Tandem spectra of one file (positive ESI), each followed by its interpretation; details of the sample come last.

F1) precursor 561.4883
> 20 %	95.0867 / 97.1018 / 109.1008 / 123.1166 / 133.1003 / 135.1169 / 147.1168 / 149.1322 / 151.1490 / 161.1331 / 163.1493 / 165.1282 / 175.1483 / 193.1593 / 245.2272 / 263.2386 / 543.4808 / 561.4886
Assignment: Composition C36H65O4+; not identified further. Retention time: 8.1 min.
Assigned peaks: 95.0867 C7H11+; 97.1018 C7H13+; 109.1008 C8H13+; 123.1166 C9H15+; 135.1169 C10H15+; 147.1168 C11H15+; 149.1322 C11H17+; 151.1490 C11H19+; 161.1331 C12H17+; 163.1493 C12H19+; 165.1282 C11H17O+; 175.1483 C13H19+; 193.1593 C13H21O+; 245.2272 C18H29+; 263.2386 C18H31O+; 543.4808 C36H63O3+ loss of H2O; 561.4886 C36H65O4+ precursor

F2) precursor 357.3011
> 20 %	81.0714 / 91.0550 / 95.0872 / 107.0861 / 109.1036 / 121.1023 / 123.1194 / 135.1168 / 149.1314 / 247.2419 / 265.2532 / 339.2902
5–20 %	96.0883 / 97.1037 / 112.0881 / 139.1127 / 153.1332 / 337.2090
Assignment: C21H41O4+; most likely C21H40O4 as [M+H]+. No structure assigned. Class: Glycerolipids. Retention time: 8.1 min.
Assigned peaks: 91.0550 C7H7+; 107.0861 C8H11+; 121.1023 C9H13+; 135.1168 C10H15+; 139.1127 C9H15O+; 247.2419 C18H31+; 265.2532 C18H33O+ loss of C3H8O3; 339.2902 C21H39O3+ loss of H2O

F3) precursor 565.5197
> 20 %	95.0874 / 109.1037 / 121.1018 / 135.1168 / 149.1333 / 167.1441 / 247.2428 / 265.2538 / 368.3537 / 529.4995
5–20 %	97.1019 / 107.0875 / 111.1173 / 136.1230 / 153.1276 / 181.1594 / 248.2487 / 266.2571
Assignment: Composition C36H69O4+; not identified further. Class: Fatty Acyls. Retention time: 8.6 min.
Assigned peaks: 97.1019 C7H13+; 111.1173 C8H15+; 121.1018 C9H13+; 135.1168 C10H15+; 149.1333 C11H17+; 153.1276 C10H17O+; 167.1441 C11H19O+; 181.1594 C12H21O+; 247.2428 C18H31+; 265.2538 C18H33O+; 529.4995 C36H65O2+ loss of 2 H2O

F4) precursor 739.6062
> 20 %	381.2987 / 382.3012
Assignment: Composition C42H84NaO8+; not identified further. Retention time: 8.6 min.
Assigned peaks: 381.2987 C21H42NaO4+

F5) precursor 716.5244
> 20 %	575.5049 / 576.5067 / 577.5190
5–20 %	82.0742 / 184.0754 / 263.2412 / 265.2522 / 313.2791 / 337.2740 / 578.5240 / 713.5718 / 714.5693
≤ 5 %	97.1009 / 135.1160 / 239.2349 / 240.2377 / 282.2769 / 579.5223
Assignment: Composition C39H75NO8P+; not identified further. Class: Glycerophospholipids. Retention time: 9.1 min.
Assigned peaks: 97.1009 C7H13+; 184.0754 C12H10NO+; 265.2522 C18H33O+; 337.2740 C21H37O3+; 575.5049 C37H67O4+; 577.5190 C37H69O4+

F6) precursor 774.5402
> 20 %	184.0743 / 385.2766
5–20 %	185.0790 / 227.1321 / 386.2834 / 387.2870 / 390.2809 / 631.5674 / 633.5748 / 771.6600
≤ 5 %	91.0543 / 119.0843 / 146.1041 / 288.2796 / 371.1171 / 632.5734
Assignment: Best ion formula, uncertain: C45H77NO7P+. Class: Glycerophospholipids. Retention time: 9.2 min.
Assigned peaks: 91.0543 C7H7+; 184.0743 C5H15NO4P+; 385.2766 C25H37O3+; 390.2809 C27H36NO+; 631.5674 C41H75O4+

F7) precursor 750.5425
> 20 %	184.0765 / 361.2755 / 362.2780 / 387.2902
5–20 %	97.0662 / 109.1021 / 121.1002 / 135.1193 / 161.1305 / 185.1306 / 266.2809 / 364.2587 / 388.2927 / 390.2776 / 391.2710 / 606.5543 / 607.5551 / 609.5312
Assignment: Composition C43H77NO7P+; not identified further. Class: Glycerophospholipids. Retention time: 9.4 min.
Assigned peaks: 109.1021 C8H13+; 184.0765 C12H10NO+; 361.2755 C23H37O3+; 387.2902 C25H39O3+; 390.2776 C20H41NO4P+

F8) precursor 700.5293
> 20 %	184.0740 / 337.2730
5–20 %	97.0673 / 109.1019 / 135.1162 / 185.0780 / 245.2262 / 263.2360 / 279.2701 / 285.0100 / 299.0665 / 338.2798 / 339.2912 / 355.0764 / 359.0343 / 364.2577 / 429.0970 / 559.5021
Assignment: Composition C39H75NO7P+; not identified further. Class: Glycerophospholipids. Retention time: 9.7 min.
Assigned peaks: 109.1019 C8H13+; 135.1162 C10H15+; 184.0740 C5H15NO4P+; 245.2262 C18H29+; 279.2701 C19H35O+; 337.2730 C21H37O3+; 339.2912 C21H39O3+

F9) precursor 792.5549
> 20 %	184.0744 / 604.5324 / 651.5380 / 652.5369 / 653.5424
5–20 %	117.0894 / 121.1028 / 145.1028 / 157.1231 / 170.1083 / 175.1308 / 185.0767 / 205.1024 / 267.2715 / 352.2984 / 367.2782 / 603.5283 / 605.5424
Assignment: Composition C45H79NO8P+; not identified further. Class: Glycerophospholipids. Retention time: 9.7 min.
Assigned peaks: 157.1231 C9H17O2+; 184.0744 C5H15NO4P+; 205.1024 C16H13+; 352.2984 C18H43NO3P+; 604.5324 C38H70NO4+; 651.5380 C43H71O4+

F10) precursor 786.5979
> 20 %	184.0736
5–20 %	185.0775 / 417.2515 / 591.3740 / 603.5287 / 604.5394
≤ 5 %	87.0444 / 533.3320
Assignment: Lipid: PC 36:2 (C44H84NO8P, [M+H]+). Retention time: 9.9 min.
Assigned peaks: 87.0444 C4H7O2+; 184.0736 C5H15NO4P+

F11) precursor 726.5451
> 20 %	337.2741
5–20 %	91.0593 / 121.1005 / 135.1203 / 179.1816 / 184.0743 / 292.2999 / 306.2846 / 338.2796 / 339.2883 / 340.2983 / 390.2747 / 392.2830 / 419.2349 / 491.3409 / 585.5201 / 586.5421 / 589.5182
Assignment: Composition C41H77NO7P+; not identified further. Class: Glycerophospholipids. Retention time: 9.9 min.
Assigned peaks: 184.0743 C5H15NO4P+; 292.2999 C20H38N+; 337.2741 C21H37O3+; 589.5182 C38H69O4+

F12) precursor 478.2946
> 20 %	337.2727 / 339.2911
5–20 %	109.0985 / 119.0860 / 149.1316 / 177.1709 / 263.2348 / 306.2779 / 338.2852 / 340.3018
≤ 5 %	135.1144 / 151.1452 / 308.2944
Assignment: Fragments are those of a lysophosphatidylethanolamine. Mass fits LPE 18:2, C23H44NO7P, as [M+H]+. Retention time: 12.1 min.
Assigned peaks: 119.0860 C9H11+; 308.2944 C20H38NO+; 339.2911 C21H39O3+

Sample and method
Species: Homo sapiens
Mass spectrometer: maXis
Method: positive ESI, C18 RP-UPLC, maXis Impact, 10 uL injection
Extract: methanol-water (4:1)
Clinical group: healthy
Material: breast milk
Keywords: breast milk, GNPS, SEED CMI
